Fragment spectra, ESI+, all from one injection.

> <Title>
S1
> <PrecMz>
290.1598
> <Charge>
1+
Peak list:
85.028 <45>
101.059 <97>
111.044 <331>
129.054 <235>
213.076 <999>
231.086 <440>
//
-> Ion formula C13H24NO6+; adduct and structure open. Class: Fatty Acyls. Estimated probability 1.00. Eluted at 2.1 min.
Peaks: m/z 85.028 C4H5O2+ | m/z 101.059 C5H9O2+ (loss of C8H15NO4) | m/z 111.044 C6H7O2+ (loss of C7H17NO4) | m/z 129.054 C6H9O3+ (loss of C7H15NO3) | m/z 213.076 C10H13O5+ (loss of C3H11NO) | m/z 231.086 C10H15O6+ (loss of C3H9N)

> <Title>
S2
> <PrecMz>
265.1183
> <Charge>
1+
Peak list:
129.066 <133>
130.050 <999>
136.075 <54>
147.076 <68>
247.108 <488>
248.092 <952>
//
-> [M+H]+ of C13H16N2O4. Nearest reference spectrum Phenylacetylglutamine, C(CCC(N)=O)(NC(=O)Cc1ccccc1)C(=O)O; the fit is partial, so an isomer is as likely. Class: Organic acids and derivatives > Carboxylic acids and derivatives. Eluted at 4.9 min.
Peaks: m/z 129.066 C5H9N2O2+ (loss of C8H8O2) | m/z 130.050 C5H8NO3+ (loss of C8H9NO) | m/z 136.075 C8H10NO+ (loss of C5H7NO3) | m/z 147.076 C5H11N2O3+ (loss of C8H6O) | m/z 247.108 C13H15N2O3+ (loss of H2O) | m/z 248.092 C13H14NO4+ (loss of NH3)

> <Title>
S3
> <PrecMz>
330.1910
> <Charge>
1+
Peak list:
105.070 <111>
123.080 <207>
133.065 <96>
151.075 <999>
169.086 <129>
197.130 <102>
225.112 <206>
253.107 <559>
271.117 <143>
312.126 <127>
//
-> Ion formula C16H28NO6+; adduct and structure open. Class: Fatty Acyls. Estimated probability 1.00. Eluted at 5.1 min.
Peaks: m/z 105.070 C8H9+ | m/z 123.080 C8H11O+ | m/z 133.065 C9H9O+ (loss of C7H19NO5) | m/z 151.075 C9H11O2+ (loss of C7H17NO4) | m/z 169.086 C9H13O3+ (loss of C7H15NO3) | m/z 225.112 C12H17O4+ (loss of C4H11NO2) | m/z 253.107 C13H17O5+ (loss of C3H11NO) | m/z 271.117 C13H19O6+ (loss of C3H9N)

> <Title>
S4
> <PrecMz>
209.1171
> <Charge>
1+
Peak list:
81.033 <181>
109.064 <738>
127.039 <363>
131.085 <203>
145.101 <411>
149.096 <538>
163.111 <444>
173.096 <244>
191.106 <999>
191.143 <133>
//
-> Ion formula C12H17O3+; adduct and structure open. Estimated probability 1.00. Eluted at 6.8 min.
Peaks: m/z 81.033 C5H5O+ (loss of C7H12O2) | m/z 109.064 C7H9O+ (loss of C5H8O2) | m/z 127.039 C6H7O3+ (loss of C6H10) | m/z 131.085 C10H11+ (loss of C2H6O3) | m/z 145.101 C11H13+ (loss of CH2O2 + H2O) | m/z 149.096 C10H13O+ (loss of C2H4O2) | m/z 163.111 C11H15O+ (loss of CH2O2) | m/z 173.096 C12H13O+ (loss of 2 H2O) | m/z 191.106 C12H15O2+ (loss of H2O)

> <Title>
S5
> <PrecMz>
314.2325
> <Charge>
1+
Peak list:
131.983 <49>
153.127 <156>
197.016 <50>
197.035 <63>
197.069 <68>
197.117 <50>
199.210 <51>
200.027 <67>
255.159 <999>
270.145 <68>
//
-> Ion formula C17H32NO4+; adduct and structure open. Class: Fatty Acyls. Estimated probability 0.96. Eluted at 8.3 min.
Peaks: m/z 153.127 C10H17O+ (loss of C7H15NO3) | m/z 197.117 C11H17O3+ (loss of C6H15NO) | m/z 255.159 C14H23O4+ (loss of C3H9N)

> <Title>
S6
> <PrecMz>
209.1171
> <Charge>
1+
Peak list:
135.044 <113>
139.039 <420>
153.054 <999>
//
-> Ion formula C12H17O3+; adduct and structure open. Estimated probability 1.00. Eluted at 8.6 min.
Peaks: m/z 135.044 C8H7O2+ (loss of C4H10O) | m/z 139.039 C7H7O3+ (loss of C5H10) | m/z 153.054 C8H9O3+ (loss of C4H8)

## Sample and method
Organism: Homo sapiens
Acquired on: LTQ Orbitrap
Sample: time: 120 min; method: positive ionization, DDA, LTQ Orbitrap; material: urine; treatment: bilberry (Vaccinium myrtillus) supplement
Title: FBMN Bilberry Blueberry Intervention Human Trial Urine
